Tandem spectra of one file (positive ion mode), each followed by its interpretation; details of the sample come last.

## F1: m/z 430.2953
ion at 81.034, 104 [C5H5O+]
ion at 81.070, 81 [C6H9+]
ion at 93.070, 124 [C7H9+]
ion at 95.049, 166 [C6H7O+]
ion at 96.081, 865 [C6H10N+]
ion at 107.086, 114 [C8H11+]
ion at 109.065, 149 [C7H9O+]
ion at 109.101, 100 [C8H13+]
ion at 112.076, 870 [C6H10NO+]
ion at 119.086, 81 [C9H11+]
ion at 121.065, 106 [C8H9O+]
ion at 124.076, 96 [C7H10NO+]
ion at 126.091, 89 [C7H12NO+]
ion at 430.296, 1000 [precursor]
-> Ion formula C26H40NO4+; adduct and structure open. Confidence 1.00. It comes off at 490 s.

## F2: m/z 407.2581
ion at 93.070, 134 [C7H9+]
ion at 95.049, 179 [C6H7O+]
ion at 105.070, 159 [C8H9+]
ion at 119.086, 160 [C9H11+]
ion at 143.086, 116 [C11H11+]
ion at 145.101, 189
ion at 151.076, 104 [C9H11O2+]
ion at 157.101, 114 [C12H13+]
ion at 159.117, 114 [C12H15+]
ion at 165.091, 116 [C10H13O2+]
ion at 171.117, 166 [C13H15+]
ion at 199.112, 105 [C14H15O+]
ion at 203.143, 105 [C14H19O+]
ion at 407.258, 1000 [precursor]
-> Tentative composition C27H35O3+. Confidence 0.84. It comes off at 491 s.

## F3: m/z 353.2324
ion at 81.070, 43 [C6H9+]
ion at 85.065, 56 [C5H9O+]
ion at 95.086, 81 [C7H11+]
ion at 99.081, 591 [C6H11O+]
ion at 113.096, 542 [C7H13O+]
ion at 121.101, 71 [C9H13+]
ion at 139.112, 235 [C9H15O+]
ion at 157.122, 1000 [C9H17O2+]
-> Ion formula C20H33O5+; adduct and structure open. Confidence 0.96. It comes off at 487 s.

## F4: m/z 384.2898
ion at 79.054, 20 [C6H7+]
ion at 81.070, 12 [C6H9+]
ion at 93.070, 12 [C7H9+]
ion at 95.086, 66 [C7H11+]
ion at 105.070, 24 [C8H9+]
ion at 107.086, 76 [C8H11+]
ion at 122.097, 195 [C8H12N+]
ion at 133.101, 14
ion at 366.280, 122 [C25H36NO+ loss of H2O]
ion at 384.290, 1000 [precursor]
-> Ion formula C25H38NO2+; adduct and structure open. Confidence 1.00. It comes off at 499 s.

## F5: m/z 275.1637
ion at 145.101, 55
ion at 159.081, 87 [C11H11O+]
ion at 197.133, 110 [C15H17+ loss of C2H6O3]
ion at 215.143, 1000 [C15H19O+ loss of C2H4O2]
ion at 275.164, 56 [precursor]
-> Ion formula C17H23O3+; adduct and structure open. Confidence 1.00. It comes off at 496 s.

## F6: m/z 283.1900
ion at 83.086, 118 [C6H11+]
ion at 85.065, 164 [C5H9O+]
ion at 105.070, 116 [C8H9+]
ion at 119.086, 102 [C9H11+]
ion at 121.101, 638 [C9H13+]
ion at 145.101, 198
ion at 147.117, 1000 [C11H15+]
ion at 167.107, 106 [C10H15O2+]
ion at 181.122, 112 [C11H17O2+]
ion at 187.148, 144 [C14H19+ loss of C2H8O4]
ion at 193.159, 82 [C13H21O+ loss of C3H6O3]
ion at 205.159, 449 [C14H21O+ loss of C2H6O3]
ion at 223.170, 667 [C14H23O2+ loss of C2H4O2]
ion at 283.191, 104 [precursor]
-> C16H27O4+; most likely C16H26O4 as [M+H]+. No structure assigned. Confidence 0.90. It comes off at 497 s.

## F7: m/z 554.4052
ion at 95.086, 63 [C7H11+]
ion at 138.092, 33 [C8H12NO+]
ion at 156.102, 113 [C8H14NO2+]
ion at 238.180, 79 [C14H24NO2+]
ion at 284.221, 27 [C16H30NO3+]
ion at 294.206, 56 [C17H28NO3+]
ion at 312.216, 118 [C17H30NO4+]
ion at 444.347, 78 [C28H46NO3+]
ion at 462.358, 77 [C28H48NO4+ loss of C3H8O3]
ion at 480.369, 54 [C28H50NO5+ loss of C3H6O2]
ion at 500.375, 60 [C31H50NO4+ loss of 3 H2O]
ion at 518.385, 159 [C31H52NO5+ loss of 2 H2O]
ion at 536.395, 224 [C31H54NO6+ loss of H2O]
ion at 554.406, 1000 [precursor]
-> C31H56NO7+; most likely C31H55NO7 as [M+H]+. No structure assigned. Confidence 0.89. It comes off at 501 s.

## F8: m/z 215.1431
ion at 95.049, 114 [C6H7O+]
ion at 119.086, 111 [C9H11+ loss of C6H8O]
ion at 131.086, 68 [C10H11+ loss of C5H8O]
ion at 145.101, 190
ion at 155.085, 52 [C12H11+ loss of C3H8O]
ion at 157.101, 93 [C12H13+ loss of C3H6O]
ion at 159.081, 155 [C11H11O+ loss of C4H8]
ion at 169.101, 61 [C13H13+ loss of C2H6O]
ion at 173.096, 94 [C12H13O+ loss of C3H6]
ion at 173.133, 72 [C13H17+ loss of C2H2O]
ion at 182.109, 111 [C14H14+•]
ion at 187.148, 104 [C14H19+ loss of CO]
ion at 197.133, 267 [C15H17+ loss of H2O]
ion at 215.143, 1000 [precursor]
-> Ion formula C15H19O+; adduct and structure open. Likely class: Prenol lipids. Confidence 1.00. It comes off at 496 s.

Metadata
Source given for the study: environmental samples
MS platform: Q Exactive
Run details: extract: PPL solid-phase extraction, methanol elution; material: seawater dissolved organic matter; method: C18 reverse phase, positive ESI, Q Exactive; latitude and longitude as deposited: 34.85 N, 121.59 W
Dataset: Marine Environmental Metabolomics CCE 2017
